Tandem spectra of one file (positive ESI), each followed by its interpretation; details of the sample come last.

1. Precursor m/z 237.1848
ABUNDANT (> 40 %) | 81.0705 [C6H9+] / 95.0860 [C7H11+]
LESS ABUNDANT (10–40 %) | 79.0548 [C6H7+] / 93.0703 [C7H9+] / 107.0859 [C8H11+] / 109.1015 [C8H13+] / 121.1013 [C9H13+] / 131.0856 / 145.1011 / 187.1481 [C14H19+ (CH6O2 lost)] / 205.1586 [C14H21O+ (CH4O lost)] / 237.1845 [precursor]
LOW ABUNDANCE (≤ 10 %) | 83.0860 / 85.0654 / 91.0547 [C7H7+] / 95.0497 / 97.0651 / 105.0702 [C8H9+] / 109.0651 / 117.0701 / 119.0857 / 123.0805 / 123.1170 [C9H15+] / 133.1012 / 135.0805 / 135.1168 / 149.0961 [C10H13O+ (C5H12O lost)] / 159.1168 [C12H15+ (C3H10O2 lost)] / 161.1325 [C12H17+ (C3H8O2 lost)] / 163.1482 [C12H19+ (C3H6O2 lost)] / 177.1638
Annotation?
The ion is C15H25O2+. Observed at 12.0 min.

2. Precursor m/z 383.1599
ABUNDANT (> 40 %) | 215.1306 [C14H17NO+•] / 355.1653 [C20H23N2O4+ (CO lost)]
LESS ABUNDANT (10–40 %) | 130.0653 [C9H8N+] / 174.0914 [C11H12NO+] / 182.0815 [C9H12NO3+] / 184.0759 [C12H10NO+] / 216.1384 [C14H18NO+] / 254.1175 [C16H16NO2+] / 337.1546 [C20H21N2O3+ (CH2O2 lost)] / 365.1494 [C21H21N2O4+ (H2O lost)] / 383.1600 [precursor]
LOW ABUNDANCE (≤ 10 %) | 81.0705 / 93.0704 / 95.0860 / 105.0703 / 109.1016 / 120.0811 / 140.0708 / 148.0757 [C9H10NO+] / 169.0887 / 172.0755 / 173.0836 / 184.1119 [C13H14N+] / 200.1072 [C13H14NO+] / 201.1148 / 214.1226 [C14H16NO+] / 221.1172 / 226.1226 / 236.1069 / 280.1448 / 294.1357 / 295.1436 / 305.2119 / 309.1595 / 319.1446
Annotation?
C21H23N2O5+; most likely C21H22N2O5 as [M+H]+. No structure assigned. Observed at 12.1 min.
Ranked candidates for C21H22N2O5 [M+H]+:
3-hydroxysperadine A, CC(O)=C1C(=O)C2C3C(Cc4cccc5c4C3(O)C(=O)N5C)C(C)(C)N2C1=O 0.30
none of these 0.70

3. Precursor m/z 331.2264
ABUNDANT (> 40 %) | 253.1951 [C19H25+ (C2H6O3 lost)] / 271.2056 [C19H27O+ (C2H4O2 lost)] / 299.2004 [C20H27O2+ (CH4O lost)]
LESS ABUNDANT (10–40 %) | 81.0705 [C6H9+] / 95.0860 [C7H11+] / 109.1015 [C8H13+] / 133.1013 [C10H13+] / 137.0961 [C9H13O+] / 175.1118 [C12H15O+] / 215.1431 [C15H19O+] / 331.2256 [precursor]
LOW ABUNDANCE (≤ 10 %) | 83.0861 / 91.0547 [C7H7+] / 93.0704 [C7H9+] / 97.1017 [C7H13+] / 105.0703 [C8H9+] / 107.0859 [C8H11+] / 119.0858 [C9H11+] / 121.1015 [C9H13+] / 126.0551 / 131.0855 [C10H11+] / 145.1012 [C11H13+] / 147.1169 [C11H15+] / 155.0858 [C12H11+] / 157.1011 [C12H13+] / 159.1168 [C12H15+] / 169.1010 [C13H13+] / 171.1168 [C13H15+] / 173.1325 [C13H17+] / 189.1274 [C13H17O+] / 197.1326 [C15H17+] / 211.1484 [C16H19+] / 213.1640 [C16H21+] / 225.1639 [C17H21+] / 243.2108 [C18H27+ (C3H4O3 lost)] / 313.2170 [C21H29O2+ (H2O lost)]
What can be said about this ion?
The ion is C21H31O3+. Observed at 12.2 min.

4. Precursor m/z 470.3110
ABUNDANT (> 40 %) | 109.0288 [C6H5O2+] / 109.1016 [C8H13+] / 127.0392 [C6H7O3+] / 155.1066 [C9H15O2+] / 173.1173 [C9H17O3+] / 187.1329 [C10H19O3+]
LESS ABUNDANT (10–40 %) | 79.0548 [C6H7+] / 81.0341 [C5H5O+] / 81.0705 [C6H9+] / 91.0547 [C7H7+] / 93.0704 [C7H9+] / 95.0860 [C7H11+] / 107.0859 [C8H11+] / 119.0858 [C9H11+] / 149.1326 [C11H17+] / 195.1380 [C12H19O2+] / 227.1640 [C13H23O3+] / 277.2161 [C18H29O2+] / 309.2422 [C19H33O3+] / 371.2581 [C24H35O3+ (CH9NO4 lost)]
LOW ABUNDANCE (≤ 10 %) | 83.0861 [C6H11+] / 95.0497 [C6H7O+] / 97.1017 [C7H13+] / 105.0704 [C8H9+] / 111.0808 [C7H11O+] / 121.1014 [C9H13+] / 125.0962 [C8H13O+] / 131.0857 [C10H11+] / 133.1013 [C10H13+] / 135.1170 [C10H15+] / 137.0963 [C9H13O+] / 147.1169 [C11H15+] / 159.0804 [C11H11O+] / 159.1168 [C12H15+] / 177.1273 [C12H17O+] / 215.1433 [C15H19O+]
Best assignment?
The ion is C25H44NO7+. Observed at 12.2 min.

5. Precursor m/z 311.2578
ABUNDANT (> 40 %) | 81.0705 [C6H9+] / 95.0860 [C7H11+] / 97.1016 [C7H13+] / 107.0859 [C8H11+] / 109.1015 [C8H13+] / 125.0963 [C8H13O+] / 261.2213 [C18H29O+ (CH6O2 lost)] / 279.2318 [C18H31O2+ (CH4O lost)]
LESS ABUNDANT (10–40 %) | 71.0862 [C5H11+] / 79.0548 [C6H7+] / 83.0861 [C6H11+] / 91.0548 [C7H7+] / 93.0704 [C7H9+] / 97.0653 [C6H9O+] / 99.0809 [C6H11O+] / 105.0702 [C8H9+] / 119.0858 [C9H11+] / 121.1014 [C9H13+] / 123.1170 [C9H15+] / 131.0856 [C10H11+] / 133.1012 [C10H13+] / 135.0806 [C9H11O+] / 135.1169 [C10H15+] / 137.1325 [C10H17+] / 145.1010 [C11H13+] / 147.1169 [C11H15+] / 149.1326 [C11H17+] / 153.1274 [C10H17O+] / 173.1325 / 203.1278 / 243.2107 / 311.2582 [precursor]
LOW ABUNDANCE (≤ 10 %) | 111.0808 [C7H11O+] / 161.1326 [C12H17+] / 163.1481 [C12H19+] / 165.1275
Best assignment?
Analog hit: FA 18:1;O2 | [M+H-H2O]+ | delta +14.0157 | +CH2. Ion formula C19H35O3+. Most simply one more CH2 (methylated form or homolog), position undetermined. The link is tentative. Observed at 12.3 min.

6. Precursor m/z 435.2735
ABUNDANT (> 40 %) | 81.0705 [C6H9+] / 109.0287 [C6H5O2+]
LESS ABUNDANT (10–40 %) | 71.0862 [C5H11+] / 79.0548 [C6H7+] / 81.0341 [C5H5O+] / 83.0861 [C6H11+] / 91.0547 [C7H7+] / 93.0703 [C7H9+] / 95.0496 [C6H7O+] / 95.0860 [C7H11+] / 97.1016 [C7H13+] / 105.0702 [C8H9+] / 107.0859 [C8H11+] / 109.1015 [C8H13+] / 117.0701 [C9H9+] / 119.0857 [C9H11+] / 121.1014 [C9H13+] / 125.0963 [C8H13O+] / 127.0391 [C6H7O3+] / 131.0856 [C10H11+] / 133.1012 [C10H13+] / 135.1168 [C10H15+] / 137.0962 [C9H13O+] / 143.0856 [C11H11+] / 145.1012 [C11H13+] / 147.1168 [C11H15+] / 159.1168 [C12H15+] / 161.1324 [C12H17+] / 277.2161 [C18H29O2+] / 339.2317 [C23H31O2+ (C2H8O4 lost)] / 357.2422 [C23H33O3+ (C2H6O3 lost)] / 435.2721 [precursor]
LOW ABUNDANCE (≤ 10 %) | 99.0808 [C6H11O+] / 139.1117 [C9H15O+] / 149.1325 [C11H17+] / 151.1118 [C10H15O+]
Annotation?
Tentative composition C25H39O6+. Observed at 12.3 min.

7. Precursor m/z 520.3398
ABUNDANT (> 40 %) | 104.1074 [C5H14NO+] / 184.0734 [C5H15NO4P+]
LESS ABUNDANT (10–40 %) | 86.0970 [C5H12N+] / 105.1107 / 120.0810 [C8H10N+] / 121.0844 / 125.0000 [C2H6O4P+] / 185.0770
LOW ABUNDANCE (≤ 10 %) | 70.0658 / 71.0737 / 79.0548 / 81.0342 / 81.0704 [C6H9+] / 84.0450 / 87.1003 / 91.0547 / 93.0704 / 95.0862 [C7H11+] / 105.0703 / 116.0710 [C5H10NO2+] / 121.1016 / 127.0387 / 130.0501 / 137.0233 / 140.0708 / 162.0762 [C6H12NO4+] / 163.0793 / 182.0815 [C9H12NO3+] / 194.1178 / 212.1072 / 310.1478 / 353.1514 / 366.1561 / 471.1544 / 489.1641 / 503.3335
What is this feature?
Lipid: LPC 18:2 (C26H50NO7P, [M+H]+). Double-bond position and branching are not determined. Observed at 12.3 min.

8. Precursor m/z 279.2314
ABUNDANT (> 40 %) | 81.0705 [C6H9+] / 95.0860 [C7H11+] / 279.2317 [precursor]
LESS ABUNDANT (10–40 %) | 71.0862 [C5H11+] / 79.0548 [C6H7+] / 83.0861 [C6H11+] / 85.1017 [C6H13+] / 91.0547 [C7H7+] / 93.0703 [C7H9+] / 99.0808 [C6H11O+] / 105.0702 [C8H9+] / 107.0859 [C8H11+] / 109.1015 [C8H13+] / 113.0964 [C7H13O+] / 121.1013 [C9H13+] / 123.1170 [C9H15+] / 131.0856 [C10H11+] / 133.1012 [C10H13+] / 135.1168 [C10H15+] / 137.1325 [C10H17+] / 147.1167 [C11H15+] / 149.1324 [C11H17+] / 165.1274 [C11H17O+] / 243.2104 [C18H27+ (2 H2O lost)] / 261.2212 [C18H29O+ (H2O lost)]
LOW ABUNDANCE (≤ 10 %) | 97.1016 [C7H13+] / 119.0857 [C9H11+] / 145.1012 [C11H13+] / 151.1118 [C10H15O+] / 151.1480 [C11H19+] / 159.1169 / 163.1117 [C11H15O+] / 163.1481 [C12H19+] / 167.1429 [C11H19O+] / 173.1324 / 181.1586 [C12H21O+ (C6H10O lost)]
What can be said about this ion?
The ion is C18H31O2+. Observed at 12.4 min.

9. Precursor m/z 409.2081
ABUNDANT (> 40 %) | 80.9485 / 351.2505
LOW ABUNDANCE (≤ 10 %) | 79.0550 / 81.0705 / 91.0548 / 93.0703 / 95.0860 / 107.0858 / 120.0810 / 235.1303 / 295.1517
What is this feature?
No annotation. Observed at 12.4 min.

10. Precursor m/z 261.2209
ABUNDANT (> 40 %) | 243.2107 [C18H27+ (H2O lost)] / 261.2212 [precursor]
LESS ABUNDANT (10–40 %) | 79.0549 [C6H7+] / 81.0705 [C6H9+] / 91.0547 [C7H7+] / 93.0704 [C7H9+] / 95.0860 [C7H11+] / 105.0703 [C8H9+] / 107.0859 [C8H11+] / 119.0857 [C9H11+] / 121.1014 [C9H13+] / 131.0856 [C10H11+] / 133.1013 [C10H13+] / 135.1169 [C10H15+] / 145.1012 [C11H13+] / 147.1168 [C11H15+] / 149.1325 [C11H17+] / 159.1169 [C12H15+] / 161.1325 [C12H17+] / 173.1325 [C13H17+ (C5H12O lost)] / 187.1480 [C14H19+ (C4H10O lost)]
LOW ABUNDANCE (≤ 10 %) | 71.0862 [C5H11+] / 83.0861 [C6H11+] / 97.0653 [C6H9O+] / 99.0808 [C6H11O+] / 109.1016 [C8H13+] / 117.0701 [C9H9+] / 123.1169 [C9H15+] / 135.0806 [C9H11O+] / 149.0961 [C10H13O+] / 163.1119 [C11H15O+ (C7H14 lost)] / 163.1481 [C12H19+ (C6H10O lost)] / 175.1482 [C13H19+ (C5H10O lost)] / 177.1638 [C13H21+ (C5H8O lost)] / 201.1637 [C15H21+ (C3H8O lost)] / 217.1951 [C16H25+ (C2H4O lost)]
Identity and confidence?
The ion is C18H29O+. Likely class: Fatty Acyls. Possibly an in-source product of scan 8. Observed at 12.4 min.

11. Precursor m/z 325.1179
ABUNDANT (> 40 %) | 293.0920 [C17H13N2O3+ (CH4O lost)] / 325.1182 [precursor]
LESS ABUNDANT (10–40 %) | 204.0809 [C15H10N+] / 219.0917 [C15H11N2+] / 221.1073 [C15H13N2+] / 247.0866 [C16H11N2O+ (C2H6O3 lost)] / 249.1021 [C16H13N2O+ (C2H4O3 lost)]
LOW ABUNDANCE (≤ 10 %) | 79.0548 / 80.0501 [C5H6N+] / 81.0705 / 93.0704 / 95.0496 / 95.0860 / 107.0859 / 109.1015 / 130.0653 [C9H8N+] / 132.0444 / 143.0732 / 154.0650 / 158.0599 / 170.0600 / 200.0708 / 206.0837 / 220.0996 / 231.0918 [C16H11N2+ (C2H6O4 lost)] / 232.0757 / 232.0997 / 234.0787 / 235.0867 / 248.0943 / 251.0818 / 265.0968 [C16H13N2O2+ (C2H4O2 lost)] / 275.0813 / 275.2005 / 293.2102
Best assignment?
C18H17N2O4+; most likely C18H16N2O4 as [M+H]+. No structure assigned. Observed at 12.4 min.

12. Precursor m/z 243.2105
ABUNDANT (> 40 %) | 131.0856 [C10H11+] / 243.2107 [precursor]
LESS ABUNDANT (10–40 %) | 91.0547 [C7H7+] / 105.0702 [C8H9+] / 117.0701 [C9H9+] / 119.0858 [C9H11+] / 145.1012 [C11H13+ (C7H14 lost)] / 159.1169 [C12H15+ (C6H12 lost)] / 161.1325 [C12H17+ (C6H10 lost)] / 173.1326 [C13H17+ (C5H10 lost)] / 187.1482 [C14H19+ (C4H8 lost)]
LOW ABUNDANCE (≤ 10 %) | 71.0862 / 79.0549 [C6H7+] / 81.0705 [C6H9+] / 83.0861 / 93.0704 [C7H9+] / 95.0860 [C7H11+] / 107.0859 [C8H11+] / 109.1015 [C8H13+] / 121.1014 [C9H13+] / 123.1172 [C9H15+] / 129.0700 / 130.0867 / 133.1013 [C10H13+] / 135.1169 [C10H15+] / 143.0856 / 147.1168 [C11H15+ (C7H12 lost)] / 149.1326 [C11H17+ (C7H10 lost)] / 152.0573 / 157.1015 / 163.1483 [C12H19+ (C6H8 lost)] / 171.1167 [C13H15+ (C5H12 lost)] / 175.1482 [C13H19+ (C5H8 lost)] / 201.1637 [C15H21+ (C3H6 lost)] / 215.1792 [C16H23+ (C2H4 lost)]
What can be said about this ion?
The ion is C18H27+. Possibly an in-source product of scan 10. Observed at 12.4 min.

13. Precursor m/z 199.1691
ABUNDANT (> 40 %) | 83.0861 [C6H11+] / 93.0704 [C7H9+] / 107.0859 [C8H11+ (C4H12O2 lost)] / 149.1325 [C11H17+ (CH6O2 lost)]
LESS ABUNDANT (10–40 %) | 79.0549 [C6H7+] / 81.0705 [C6H9+] / 95.0860 [C7H11+] / 97.0653 [C6H9O+] / 97.1016 [C7H13+] / 109.1015 [C8H13+ (C4H10O2 lost)] / 111.0808 [C7H11O+ (C5H12O lost)] / 121.1014 [C9H13+ (C3H10O2 lost)] / 167.1431 [C11H19O+ (CH4O lost)]
LOW ABUNDANCE (≤ 10 %) | 71.0499 [C4H7O+] / 71.0862 / 73.0654 / 83.0498 [C5H7O+] / 85.0654 / 91.0547 [C7H7+] / 115.0757 / 123.1170 [C9H15+ (C3H8O2 lost)] / 125.0963 [C8H13O+ (C4H10O lost)] / 125.1327 [C9H17+ (C3H6O2 lost)] / 199.1695 [precursor]
Best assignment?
The ion is C12H23O2+. Observed at 12.4 min.

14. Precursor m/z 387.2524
ABUNDANT (> 40 %) | 81.0341 [C5H5O+] / 109.0288 [C6H5O2+] / 277.2162 [C18H29O2+] / 369.2425 [C24H33O3+ (H2O lost)]
LESS ABUNDANT (10–40 %) | 71.0862 [C5H11+] / 79.0548 [C6H7+] / 81.0705 [C6H9+] / 85.1017 [C6H13+] / 91.0547 [C7H7+] / 93.0704 [C7H9+] / 95.0496 [C6H7O+] / 95.0860 [C7H11+] / 105.0703 [C8H9+] / 107.0495 [C7H7O+] / 107.0859 [C8H11+] / 111.0443 [C6H7O2+] / 113.0964 [C7H13O+] / 117.0702 [C9H9+] / 119.0858 [C9H11+] / 121.1014 [C9H13+] / 129.0700 [C10H9+] / 131.0856 [C10H11+] / 133.1012 [C10H13+] / 135.1169 [C10H15+] / 143.0855 [C11H11+] / 145.0648 [C10H9O+] / 145.1012 [C11H13+] / 147.1168 [C11H15+] / 161.1325 [C12H17+] / 241.1948 [C18H25+] / 257.1534 [C17H21O2+] / 259.2056 [C18H27O+] / 341.2471 [C23H33O2+ (CH2O2 lost)] / 387.2570 [precursor]
LOW ABUNDANCE (≤ 10 %) | 157.1011 [C12H13+] / 171.1169 [C13H15+]
Identity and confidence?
The ion is C24H35O4+. Observed at 12.4 min.

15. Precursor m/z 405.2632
ABUNDANT (> 40 %) | 81.0341 [C5H5O+] / 109.0287 [C6H5O2+]
LESS ABUNDANT (10–40 %) | 81.0704 [C6H9+] / 95.0860 [C7H11+]
LOW ABUNDANCE (≤ 10 %) | 71.0862 [C5H11+] / 79.0548 [C6H7+] / 83.0861 / 91.0548 [C7H7+] / 93.0704 [C7H9+] / 95.0496 / 99.0808 / 105.0702 [C8H9+] / 107.0859 [C8H11+] / 109.1015 [C8H13+] / 117.0702 / 119.0857 / 121.1013 / 123.1170 / 131.0857 [C10H11+] / 133.1014 / 135.1169 / 145.0648 / 145.1012 [C11H13+] / 147.1168 / 149.0959 / 159.1169 / 161.1325 / 163.1117 / 173.1323 / 273.1485 / 277.2160 / 279.2321 / 359.2574 / 369.2423 [C24H33O3+ (2 H2O lost)] / 387.2530 / 405.2636 [precursor]
Annotation?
C24H37O5+; most likely C24H36O5 as [M+H]+. No structure assigned. Observed at 12.4 min.

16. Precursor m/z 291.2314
ABUNDANT (> 40 %) | 79.0548 [C6H7+] / 81.0704 [C6H9+] / 93.0703 [C7H9+] / 95.0859 [C7H11+] / 107.0858 [C8H11+] / 109.1015 [C8H13+] / 121.1013 [C9H13+] / 135.1168 [C10H15+] / 149.1324 [C11H17+] / 291.2311 [precursor]
LESS ABUNDANT (10–40 %) | 83.0861 [C6H11+] / 91.0547 [C7H7+] / 95.0496 [C6H7O+] / 97.1015 [C7H13+] / 105.0702 [C8H9+] / 119.0857 [C9H11+] / 120.0810 / 123.1169 [C9H15+] / 131.0856 [C10H11+] / 133.1012 [C10H13+] / 137.1324 [C10H17+] / 145.1011 [C11H13+] / 147.1167 [C11H15+] / 161.1324 [C12H17+] / 163.1480 [C12H19+] / 175.1481 [C13H19+] / 177.1637 [C13H21+] / 217.1950 [C16H25+ (C3H6O2 lost)] / 241.1946 [C18H25+ (CH6O2 lost)] / 259.2054 [C18H27O+ (CH4O lost)] / 273.2573
LOW ABUNDANCE (≤ 10 %) | 89.0602 / 157.1011 [C12H13+] / 159.1168 [C12H15+] / 171.1167 / 185.1324
Identity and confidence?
Best formula C19H30O2 as [M+H]+; not identified further. Observed at 12.4 min.

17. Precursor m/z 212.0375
ABUNDANT (> 40 %) | 212.0374 [precursor]
LESS ABUNDANT (10–40 %) | 138.0371 [C7H8NS+ (C2H2O3 lost)] / 166.0320 [C8H8NOS+ (CH2O2 lost)] / 184.0426 [C8H10NO2S+ (CO lost)]
LOW ABUNDANCE (≤ 10 %) | 70.0658 / 79.0548 [C6H7+] / 80.0500 [C5H6N+] / 82.0657 / 86.0063 / 86.0969 / 87.1002 / 94.0655 [C6H8N+] / 95.0495 / 96.0811 / 106.0654 [C7H8N+] / 107.0732 [C7H9N+•] / 108.0447 / 108.0810 [C7H10N+] / 110.0603 / 122.0601 / 123.0139 / 124.0395 / 124.0758 [C7H10NO+ (C2O2S lost)] / 134.0600 [C8H8NO+ (CH2O2S lost)] / 140.0527 [C7H10NS+ (C2O3 lost)]
What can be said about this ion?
The ion is C9H10NO3S+. Observed at 12.5 min.

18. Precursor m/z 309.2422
ABUNDANT (> 40 %) | 81.0705 [C6H9+] / 95.0860 [C7H11+] / 109.1015 [C8H13+] / 279.2316 [C18H31O2+ (CH2O lost)]
LESS ABUNDANT (10–40 %) | 71.0862 [C5H11+] / 79.0549 [C6H7+] / 83.0861 [C6H11+] / 85.1017 [C6H13+] / 91.0547 [C7H7+] / 93.0704 [C7H9+] / 97.0652 / 97.1016 [C7H13+] / 99.0808 [C6H11O+] / 105.0702 [C8H9+] / 107.0859 [C8H11+] / 113.0964 [C7H13O+] / 119.0858 [C9H11+] / 121.1013 [C9H13+] / 123.1170 [C9H15+] / 125.0962 [C8H13O+] / 131.0856 [C10H11+] / 133.1012 [C10H13+] / 135.1169 [C10H15+] / 137.1324 [C10H17+] / 139.1118 / 147.1168 [C11H15+] / 149.1325 [C11H17+] / 163.1482 [C12H19+] / 165.1274 [C11H17O+] / 173.1323 / 243.2107 [C18H27+ (CH6O3 lost)] / 261.2211 [C18H29O+ (CH4O2 lost)]
LOW ABUNDANCE (≤ 10 %) | 135.0806 / 145.1012 [C11H13+] / 161.1325 [C12H17+] / 203.1277
Which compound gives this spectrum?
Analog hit: FA 18:1;O2 | [M+H-H2O]+ | delta +12.0000 | +C. Ion formula C19H33O3+. The scaffold is a hypothesis. Observed at 12.6 min.

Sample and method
MS platform: Q Exactive
Run details: run type: medium control; extract: methanol
Title: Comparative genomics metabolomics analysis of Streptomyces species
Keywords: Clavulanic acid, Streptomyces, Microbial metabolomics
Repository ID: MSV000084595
